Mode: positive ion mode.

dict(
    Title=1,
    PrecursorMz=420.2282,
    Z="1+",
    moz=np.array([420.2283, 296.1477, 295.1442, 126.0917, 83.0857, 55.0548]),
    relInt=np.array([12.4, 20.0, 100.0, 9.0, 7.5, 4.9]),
    assignment=["C25H30N3O3+ precursor", "", "C18H19N2O2+", "C7H12NO+", "C6H11+", "C4H7+"]
)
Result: C25H30N3O3+; most likely C25H29N3O3 as [M+H]+. No structure assigned. Observed at 3.3 min.

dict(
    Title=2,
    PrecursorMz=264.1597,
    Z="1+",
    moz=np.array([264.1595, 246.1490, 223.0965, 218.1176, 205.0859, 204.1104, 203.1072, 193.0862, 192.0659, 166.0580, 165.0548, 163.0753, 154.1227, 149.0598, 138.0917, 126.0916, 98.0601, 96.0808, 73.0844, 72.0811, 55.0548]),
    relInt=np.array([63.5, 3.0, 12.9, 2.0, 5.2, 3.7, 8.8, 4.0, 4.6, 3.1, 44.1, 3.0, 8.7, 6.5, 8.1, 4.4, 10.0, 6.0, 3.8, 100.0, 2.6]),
    assignment=["C15H22NO3+ precursor", "", "", "", "C12H13O3+ (C3H9N lost)", "", "C13H15O2+ (C2H7NO lost)", "C11H13O3+ (C4H9N lost)", "C10H10NO3+ (C5H12 lost)", "", "C9H9O3+ (C6H13N lost)", "", "C9H16NO+", "C9H9O2+", "C8H12NO+", "C7H12NO+", "C5H8NO+", "C6H10N+", "", "C4H10N+", ""]
)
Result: Ion formula C15H22NO3+; adduct and structure open. Observed at 3.3 min.

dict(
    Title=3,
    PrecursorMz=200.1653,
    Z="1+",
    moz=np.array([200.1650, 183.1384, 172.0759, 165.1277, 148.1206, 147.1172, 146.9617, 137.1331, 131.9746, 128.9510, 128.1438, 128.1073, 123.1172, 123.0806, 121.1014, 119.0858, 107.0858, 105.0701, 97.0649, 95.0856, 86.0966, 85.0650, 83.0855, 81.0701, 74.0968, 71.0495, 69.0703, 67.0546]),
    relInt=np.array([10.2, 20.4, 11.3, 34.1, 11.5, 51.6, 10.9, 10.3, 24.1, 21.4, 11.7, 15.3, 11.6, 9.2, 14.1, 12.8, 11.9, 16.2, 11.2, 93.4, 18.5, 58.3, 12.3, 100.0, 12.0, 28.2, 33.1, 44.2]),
    assignment=["C11H22NO2+ precursor", "C11H19O2+ (NH3 lost)", "", "C11H17O+ (H2O + NH3 lost)", "", "C11H15+ (2 H2O + NH3 lost)", "", "C10H17+ (CH5NO2 lost)", "", "", "", "", "C9H15+ (C2H7NO2 lost)", "C8H11O+ (C3H11NO lost)", "C9H13+ (C2H9NO2 lost)", "C9H11+ (C2H11NO2 lost)", "C8H11+ (C3H11NO2 lost)", "C8H9+ (C3H13NO2 lost)", "C6H9O+", "C7H11+", "", "C5H9O+", "C6H11+", "C6H9+", "", "C4H7O+", "C5H9+", "C5H7+"]
)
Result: Ion formula C11H22NO2+; adduct and structure open. Observed at 3.4 min.

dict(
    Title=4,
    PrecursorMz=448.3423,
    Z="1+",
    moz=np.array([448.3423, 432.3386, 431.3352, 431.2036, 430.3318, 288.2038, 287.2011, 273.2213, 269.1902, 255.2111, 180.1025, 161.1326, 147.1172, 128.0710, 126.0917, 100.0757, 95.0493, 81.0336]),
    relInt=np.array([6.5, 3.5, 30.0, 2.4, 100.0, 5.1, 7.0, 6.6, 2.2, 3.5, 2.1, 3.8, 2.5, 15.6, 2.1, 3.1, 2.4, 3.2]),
    assignment=["C27H46NO4+ precursor", "", "", "", "C27H44NO3+ (H2O lost)", "", "C19H27O2+", "C19H29O+", "", "", "", "", "", "C6H10NO2+", "", "", "", ""]
)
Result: Ion formula C27H46NO4+; adduct and structure open. Likely class: Steroids and steroid derivatives. Observed at 3.5 min.

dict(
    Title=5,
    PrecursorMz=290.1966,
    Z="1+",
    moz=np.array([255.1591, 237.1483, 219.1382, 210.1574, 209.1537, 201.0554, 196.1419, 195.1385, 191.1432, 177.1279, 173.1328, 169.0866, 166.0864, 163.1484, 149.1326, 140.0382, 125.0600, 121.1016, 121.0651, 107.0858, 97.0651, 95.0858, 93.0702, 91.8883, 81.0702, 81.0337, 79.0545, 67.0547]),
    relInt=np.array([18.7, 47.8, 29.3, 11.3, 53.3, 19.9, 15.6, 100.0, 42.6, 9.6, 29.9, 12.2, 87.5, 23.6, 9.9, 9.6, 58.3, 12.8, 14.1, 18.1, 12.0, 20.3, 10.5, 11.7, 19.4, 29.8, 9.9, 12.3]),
    assignment=["C14H23O4+ (H2O + NH3 lost)", "C14H21O3+ (2 H2O + NH3 lost)", "C14H19O2+ (H9NO3 lost)", "", "C13H21O2+ (CH7NO3 lost)", "", "", "C12H19O2+ (C2H9NO3 lost)", "C13H19O+ (CH9NO4 lost)", "C12H17O+", "C13H17+", "", "", "C12H19+", "C11H17+", "", "C7H9O2+", "C9H13+", "C8H9O+", "C8H11+", "C6H9O+", "C7H11+", "C7H9+", "", "C6H9+", "C5H5O+", "C6H7+", "C5H7+"]
)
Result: C14H28NO5+; most likely C14H24O5 as [M+NH4]+. No structure assigned. Observed at 3.5 min.

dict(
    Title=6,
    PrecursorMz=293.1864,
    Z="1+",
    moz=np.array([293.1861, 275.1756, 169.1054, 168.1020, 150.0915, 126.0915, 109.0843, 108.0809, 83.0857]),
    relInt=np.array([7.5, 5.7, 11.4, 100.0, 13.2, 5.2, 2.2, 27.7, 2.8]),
    assignment=["C16H25N2O3+ precursor", "C16H23N2O2+ (H2O lost)", "", "C9H14NO2+", "C9H12NO+", "C7H12NO+", "", "C7H10N+", ""]
)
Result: Ion formula C16H25N2O3+; adduct and structure open. Observed at 3.5 min.

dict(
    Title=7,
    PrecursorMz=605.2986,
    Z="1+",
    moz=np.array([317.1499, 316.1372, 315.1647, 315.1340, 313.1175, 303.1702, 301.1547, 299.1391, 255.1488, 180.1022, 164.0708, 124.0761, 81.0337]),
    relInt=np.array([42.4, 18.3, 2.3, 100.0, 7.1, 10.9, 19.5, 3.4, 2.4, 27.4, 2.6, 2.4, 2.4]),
    assignment=["C17H21N2O4+", "", "", "C17H19N2O4+", "C17H17N2O4+", "C17H23N2O3+", "C17H21N2O3+", "", "", "C10H14NO2+", "", "", ""]
)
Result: Ion formula C33H41N4O7+; adduct and structure open. Likely class: Tetrapyrroles and derivatives. Observed at 3.5 min.

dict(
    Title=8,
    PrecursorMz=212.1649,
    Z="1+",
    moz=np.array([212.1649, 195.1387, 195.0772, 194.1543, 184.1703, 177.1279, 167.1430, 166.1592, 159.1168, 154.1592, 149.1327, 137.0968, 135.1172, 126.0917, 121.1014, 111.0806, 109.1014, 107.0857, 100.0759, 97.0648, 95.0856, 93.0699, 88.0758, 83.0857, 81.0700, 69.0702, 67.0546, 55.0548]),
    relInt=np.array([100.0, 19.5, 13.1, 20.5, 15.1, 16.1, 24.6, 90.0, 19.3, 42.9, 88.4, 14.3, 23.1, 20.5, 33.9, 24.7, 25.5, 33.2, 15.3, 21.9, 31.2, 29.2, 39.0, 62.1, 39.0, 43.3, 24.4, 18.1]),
    assignment=["C12H22NO2+ precursor", "C12H19O2+ (NH3 lost)", "", "C12H20NO+ (H2O lost)", "C11H22NO+ (CO lost)", "C12H17O+ (H2O + NH3 lost)", "C11H19O+ (CH3NO lost)", "C11H20N+ (CH2O2 lost)", "C12H15+ (2 H2O + NH3 lost)", "C10H20N+ (C2H2O2 lost)", "C11H17+ (CH5NO2 lost)", "C9H13O+ (C3H9NO lost)", "C10H15+ (C2H7NO2 lost)", "C7H12NO+ (C5H10O lost)", "C9H13+ (C3H9NO2 lost)", "C7H11O+", "C8H13+", "C8H11+", "C5H10NO+", "C6H9O+", "C7H11+", "C7H9+", "C4H10NO+", "C6H11+", "C6H9+", "C5H9+", "C5H7+", "C4H7+"]
)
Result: Ion formula C12H22NO2+; adduct and structure open. Observed at 3.5 min.

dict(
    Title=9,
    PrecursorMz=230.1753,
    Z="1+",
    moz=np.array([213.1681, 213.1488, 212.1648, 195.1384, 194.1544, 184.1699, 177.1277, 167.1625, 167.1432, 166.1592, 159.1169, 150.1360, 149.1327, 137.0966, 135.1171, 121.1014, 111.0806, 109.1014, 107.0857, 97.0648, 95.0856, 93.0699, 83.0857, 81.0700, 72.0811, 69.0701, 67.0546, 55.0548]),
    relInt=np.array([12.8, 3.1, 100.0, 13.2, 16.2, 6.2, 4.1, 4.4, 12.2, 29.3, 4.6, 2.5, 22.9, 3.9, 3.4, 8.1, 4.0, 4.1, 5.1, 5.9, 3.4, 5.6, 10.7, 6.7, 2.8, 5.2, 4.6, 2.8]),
    assignment=["", "", "C12H22NO2+ (H2O lost)", "C12H19O2+ (H2O + NH3 lost)", "C12H20NO+ (2 H2O lost)", "C11H22NO+ (CH2O2 lost)", "C12H17O+ (2 H2O + NH3 lost)", "", "C11H19O+ (CH5NO2 lost)", "C11H20N+ (CH2O2 + H2O lost)", "C12H15+ (H9NO3 lost)", "", "C11H17+ (CH7NO3 lost)", "", "", "C9H13+", "", "C8H13+", "C8H11+", "C6H9O+", "", "C7H9+", "C6H11+", "C6H9+", "", "C5H9+", "C5H7+", ""]
)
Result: C12H24NO3+; most likely C12H23NO3 as [M+H]+. No structure assigned. Likely class: Fatty Acyls. Observed at 3.5 min.
Ranked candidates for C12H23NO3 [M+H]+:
  12-amino-12-oxododecanoic acid, NC(=O)CCCCCCCCCCC(=O)O (in silico): 21%
  none of these: 79%

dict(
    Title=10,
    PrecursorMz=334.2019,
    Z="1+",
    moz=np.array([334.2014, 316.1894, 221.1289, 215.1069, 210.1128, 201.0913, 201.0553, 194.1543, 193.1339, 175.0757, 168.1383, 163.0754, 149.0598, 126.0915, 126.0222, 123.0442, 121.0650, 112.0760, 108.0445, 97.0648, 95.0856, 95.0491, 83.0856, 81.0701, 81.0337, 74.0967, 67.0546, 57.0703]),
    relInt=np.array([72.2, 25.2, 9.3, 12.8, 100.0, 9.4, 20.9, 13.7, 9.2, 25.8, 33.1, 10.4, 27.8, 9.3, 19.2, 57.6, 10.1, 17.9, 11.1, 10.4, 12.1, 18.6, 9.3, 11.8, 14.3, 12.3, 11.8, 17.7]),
    assignment=["C19H28NO4+ precursor", "", "", "C14H15O2+", "C11H16NO3+", "C13H13O2+", "", "C12H20NO+", "", "C11H11O2+", "C10H18NO+", "C10H11O2+", "C9H9O2+", "C7H12NO+", "", "C7H7O2+", "C8H9O+", "C6H10NO+", "C6H6NO+", "C6H9O+", "C7H11+", "C6H7O+", "C6H11+", "C6H9+", "C5H5O+", "C4H12N+", "C5H7+", "C4H9+"]
)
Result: Ion formula C19H28NO4+; adduct and structure open. Observed at 3.5 min.

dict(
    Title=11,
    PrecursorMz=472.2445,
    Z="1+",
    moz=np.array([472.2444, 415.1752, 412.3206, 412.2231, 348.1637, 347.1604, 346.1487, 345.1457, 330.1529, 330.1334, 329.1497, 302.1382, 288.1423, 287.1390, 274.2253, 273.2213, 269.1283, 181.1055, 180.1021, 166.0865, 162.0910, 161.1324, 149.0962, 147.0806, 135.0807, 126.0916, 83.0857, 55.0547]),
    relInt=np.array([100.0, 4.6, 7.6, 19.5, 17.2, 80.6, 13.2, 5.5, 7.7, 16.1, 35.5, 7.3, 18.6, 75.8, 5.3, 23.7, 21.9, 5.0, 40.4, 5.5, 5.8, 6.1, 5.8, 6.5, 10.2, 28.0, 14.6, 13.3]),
    assignment=["C25H34N3O6+ precursor", "", "", "C23H30N3O4+ (C2H4O2 lost)", "", "C18H23N2O5+", "", "C18H21N2O5+", "", "C18H20NO5+", "C18H21N2O4+", "C17H20NO4+", "", "C16H19N2O3+", "", "C19H29O+", "C16H17N2O2+", "", "C10H14NO2+", "C9H12NO2+", "C10H12NO+", "C12H17+", "C10H13O+", "C10H11O+", "C9H11O+", "C7H12NO+", "C6H11+", "C4H7+"]
)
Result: C25H34N3O6+; most likely C25H33N3O6 as [M+H]+. No structure assigned. Observed at 3.6 min.

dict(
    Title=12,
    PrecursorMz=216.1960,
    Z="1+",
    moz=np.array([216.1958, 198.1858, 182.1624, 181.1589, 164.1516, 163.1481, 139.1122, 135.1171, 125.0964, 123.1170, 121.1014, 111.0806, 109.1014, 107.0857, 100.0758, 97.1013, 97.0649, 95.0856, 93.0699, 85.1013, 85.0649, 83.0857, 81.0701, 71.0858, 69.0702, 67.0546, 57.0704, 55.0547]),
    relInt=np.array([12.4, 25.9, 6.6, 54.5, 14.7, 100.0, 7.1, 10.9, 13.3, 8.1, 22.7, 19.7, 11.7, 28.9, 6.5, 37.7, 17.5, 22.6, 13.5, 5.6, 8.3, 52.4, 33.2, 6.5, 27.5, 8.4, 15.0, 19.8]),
    assignment=["C12H26NO2+ precursor", "C12H24NO+ (H2O lost)", "", "C12H21O+ (H2O + NH3 lost)", "", "C12H19+ (2 H2O + NH3 lost)", "C9H15O+ (C3H11NO lost)", "C10H15+ (C2H11NO2 lost)", "", "C9H15+ (C3H11NO2 lost)", "C9H13+ (C3H13NO2 lost)", "C7H11O+", "C8H13+", "C8H11+", "C5H10NO+", "C7H13+", "C6H9O+", "C7H11+", "C7H9+", "C6H13+", "C5H9O+", "C6H11+", "C6H9+", "C5H11+", "C5H9+", "C5H7+", "C4H9+", "C4H7+"]
)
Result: Ion formula C12H26NO2+; adduct and structure open. Likely class: Fatty Acyls. Observed at 3.6 min.

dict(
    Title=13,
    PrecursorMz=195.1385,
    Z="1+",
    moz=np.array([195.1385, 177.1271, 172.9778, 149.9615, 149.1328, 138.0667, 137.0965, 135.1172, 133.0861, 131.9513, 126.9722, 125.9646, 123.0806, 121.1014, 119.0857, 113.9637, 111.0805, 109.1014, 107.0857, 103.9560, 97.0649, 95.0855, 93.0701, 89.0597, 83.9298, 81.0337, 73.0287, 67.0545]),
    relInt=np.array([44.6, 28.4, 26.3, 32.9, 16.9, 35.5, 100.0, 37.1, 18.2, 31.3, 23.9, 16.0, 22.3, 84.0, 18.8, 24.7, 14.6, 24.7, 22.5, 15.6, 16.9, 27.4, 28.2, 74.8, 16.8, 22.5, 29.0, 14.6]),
    assignment=["C12H19O2+ precursor", "C12H17O+ (H2O lost)", "", "", "C11H17+ (CH2O2 lost)", "", "C9H13O+ (C3H6O lost)", "C10H15+ (C2H4O2 lost)", "", "", "", "", "C8H11O+ (C4H8O lost)", "C9H13+ (C3H6O2 lost)", "C9H11+ (C3H8O2 lost)", "", "C7H11O+ (C5H8O lost)", "C8H13+ (C4H6O2 lost)", "C8H11+ (C4H8O2 lost)", "", "C6H9O+ (C6H10O lost)", "C7H11+", "C7H9+", "", "", "C5H5O+", "C3H5O2+", "C5H7+"]
)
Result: Ion formula C12H19O2+; adduct and structure open. Observed at 3.6 min.

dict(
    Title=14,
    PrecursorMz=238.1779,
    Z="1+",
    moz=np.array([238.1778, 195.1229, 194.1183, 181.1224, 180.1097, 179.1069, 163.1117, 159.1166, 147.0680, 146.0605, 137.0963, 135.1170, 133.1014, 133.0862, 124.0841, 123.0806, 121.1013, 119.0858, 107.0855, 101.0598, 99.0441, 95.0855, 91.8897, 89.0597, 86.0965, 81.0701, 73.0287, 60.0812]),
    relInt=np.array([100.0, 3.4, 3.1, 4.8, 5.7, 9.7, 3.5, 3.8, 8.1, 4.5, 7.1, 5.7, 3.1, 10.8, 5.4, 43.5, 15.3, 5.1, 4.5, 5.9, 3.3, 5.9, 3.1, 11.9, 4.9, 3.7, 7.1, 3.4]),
    assignment=["C12H25NNaO2+ precursor", "", "", "", "", "", "", "", "", "", "C9H13O+", "C10H15+", "C10H13+", "", "", "C8H11O+", "C9H13+", "C9H11+", "C8H11+", "C5H9O2+", "C5H7O2+", "C7H11+", "", "", "C5H12N+", "C6H9+", "C3H5O2+", "C3H10N+"]
)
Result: Ion formula C12H25NNaO2+; adduct and structure open. This ion alone may not settle the call. Observed at 3.6 min.

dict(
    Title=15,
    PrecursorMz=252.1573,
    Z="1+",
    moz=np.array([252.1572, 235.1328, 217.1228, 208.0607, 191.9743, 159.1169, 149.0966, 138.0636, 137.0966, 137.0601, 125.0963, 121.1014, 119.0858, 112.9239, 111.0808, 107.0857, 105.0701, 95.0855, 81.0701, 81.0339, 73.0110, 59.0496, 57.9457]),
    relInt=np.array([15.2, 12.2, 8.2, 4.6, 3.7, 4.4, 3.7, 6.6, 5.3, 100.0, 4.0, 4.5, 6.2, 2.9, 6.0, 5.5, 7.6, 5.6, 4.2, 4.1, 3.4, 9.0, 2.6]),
    assignment=["C12H23NNaO3+ precursor", "", "", "", "", "C12H15+ (H8NNaO3 lost)", "", "", "C9H13O+", "C8H9O2+", "", "C9H13+", "C9H11+", "", "C7H11O+", "C8H11+", "C8H9+", "C7H11+", "C6H9+", "C5H5O+", "", "C3H7O+", ""]
)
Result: Ion formula C12H23NNaO3+; adduct and structure open. This ion alone may not settle the call. Observed at 3.6 min.

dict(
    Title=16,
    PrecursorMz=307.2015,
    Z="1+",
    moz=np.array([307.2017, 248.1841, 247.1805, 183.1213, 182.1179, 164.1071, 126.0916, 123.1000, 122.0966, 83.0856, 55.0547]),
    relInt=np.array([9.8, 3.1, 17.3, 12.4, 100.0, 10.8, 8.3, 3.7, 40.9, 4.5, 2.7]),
    assignment=["C17H27N2O3+ precursor", "", "C15H23N2O+ (C2H4O2 lost)", "", "C10H16NO2+", "C10H14NO+", "C7H12NO+", "", "C8H12N+", "C6H11+", ""]
)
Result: Tentative composition C17H27N2O3+. Observed at 3.6 min.

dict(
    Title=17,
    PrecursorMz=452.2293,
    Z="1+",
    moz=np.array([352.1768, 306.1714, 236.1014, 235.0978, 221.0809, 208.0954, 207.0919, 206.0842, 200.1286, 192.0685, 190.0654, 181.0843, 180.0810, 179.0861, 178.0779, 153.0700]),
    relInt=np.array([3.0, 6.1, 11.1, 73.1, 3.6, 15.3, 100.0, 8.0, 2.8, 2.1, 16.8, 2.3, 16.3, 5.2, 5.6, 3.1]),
    assignment=["C19H22N5O2+", "C18H20N5+", "", "", "", "", "C14H11N2+", "", "C10H18NO3+", "", "C14H8N+", "", "C13H10N+", "C14H11+", "", ""]
)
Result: [M+H]+ of Valeryl-4-hydroxyvalsartan (C24H29N5O4); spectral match. CC(O)CCC(=O)N(Cc1ccc(-c2ccccc2-c2nn[nH]n2)cc1)C(C(=O)O)C(C)C. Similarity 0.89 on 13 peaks. Observed at 3.7 min.

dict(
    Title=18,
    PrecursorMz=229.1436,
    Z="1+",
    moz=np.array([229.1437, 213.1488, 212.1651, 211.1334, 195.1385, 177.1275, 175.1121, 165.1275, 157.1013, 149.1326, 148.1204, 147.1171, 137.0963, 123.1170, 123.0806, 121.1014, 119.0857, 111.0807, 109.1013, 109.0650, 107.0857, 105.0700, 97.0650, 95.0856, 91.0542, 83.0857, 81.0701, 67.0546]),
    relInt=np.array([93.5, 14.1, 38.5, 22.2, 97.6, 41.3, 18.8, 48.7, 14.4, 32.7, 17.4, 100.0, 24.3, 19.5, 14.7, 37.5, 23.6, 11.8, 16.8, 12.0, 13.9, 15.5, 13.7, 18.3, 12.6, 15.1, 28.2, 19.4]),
    assignment=["C12H21O4+ precursor", "", "", "C12H19O3+ (H2O lost)", "", "", "C12H15O+ (3 H2O lost)", "C11H17O+ (CH2O2 + H2O lost)", "C12H13+ (H8O4 lost)", "C11H17+ (CH4O4 lost)", "", "C11H15+ (CH6O4 lost)", "C9H13O+ (C3H8O3 lost)", "C9H15+", "C8H11O+", "C9H13+", "C9H11+", "C7H11O+", "C8H13+", "C7H9O+", "C8H11+", "C8H9+", "C6H9O+", "C7H11+", "C7H7+", "C6H11+", "C6H9+", "C5H7+"]
)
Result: Precursor ion composition C12H21O4+; no structure assigned. Observed at 3.7 min.

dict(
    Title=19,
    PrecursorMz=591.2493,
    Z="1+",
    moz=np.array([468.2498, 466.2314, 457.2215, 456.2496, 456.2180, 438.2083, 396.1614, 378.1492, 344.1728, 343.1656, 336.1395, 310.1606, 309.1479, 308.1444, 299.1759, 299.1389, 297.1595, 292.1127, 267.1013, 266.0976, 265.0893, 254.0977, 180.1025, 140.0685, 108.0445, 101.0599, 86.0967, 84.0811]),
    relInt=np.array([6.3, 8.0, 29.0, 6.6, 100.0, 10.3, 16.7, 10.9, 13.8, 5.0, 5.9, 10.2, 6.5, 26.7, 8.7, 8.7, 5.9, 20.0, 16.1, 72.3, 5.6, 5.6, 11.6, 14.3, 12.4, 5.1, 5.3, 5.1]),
    assignment=["", "", "", "", "", "", "", "", "C19H24N2O4+•", "", "", "", "", "", "", "C17H19N2O3+", "C18H21N2O2+", "", "", "", "", "", "", "", "C6H6NO+", "C5H9O2+", "C5H12N+", "C5H10N+"]
)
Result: C33H36FN2O7+; most likely C33H35FN2O7 as [M+H]+. No structure assigned. Likely class: Pyrroles. Observed at 3.7 min.

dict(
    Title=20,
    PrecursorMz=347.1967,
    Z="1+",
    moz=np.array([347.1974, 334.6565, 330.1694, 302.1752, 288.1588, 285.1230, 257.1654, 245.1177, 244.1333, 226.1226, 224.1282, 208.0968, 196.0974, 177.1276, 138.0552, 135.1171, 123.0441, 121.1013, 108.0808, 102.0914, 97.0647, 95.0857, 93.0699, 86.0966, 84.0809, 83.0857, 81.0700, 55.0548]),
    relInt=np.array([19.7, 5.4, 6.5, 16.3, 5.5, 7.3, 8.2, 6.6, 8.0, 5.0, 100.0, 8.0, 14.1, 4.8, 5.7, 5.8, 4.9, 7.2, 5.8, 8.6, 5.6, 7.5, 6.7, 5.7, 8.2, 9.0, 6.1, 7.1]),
    assignment=["C19H27N2O4+ precursor", "", "C19H24NO4+ (NH3 lost)", "C18H24NO3+ (CH3NO lost)", "C17H22NO3+ (C2H5NO lost)", "C16H17N2O3+ (C3H10O lost)", "C16H21N2O+ (C3H6O3 lost)", "C15H17O3+", "C15H18NO2+", "C15H16NO+", "C12H18NO3+", "C11H14NO3+", "C10H14NO3+", "C12H17O+", "C7H8NO2+", "C10H15+", "C7H7O2+", "C9H13+", "C7H10N+", "C5H12NO+", "C6H9O+", "C7H11+", "C7H9+", "C5H12N+", "C5H10N+", "C6H11+", "C6H9+", "C4H7+"]
)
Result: C19H27N2O4+; most likely C19H26N2O4 as [M+H]+. No structure assigned. Observed at 3.7 min.
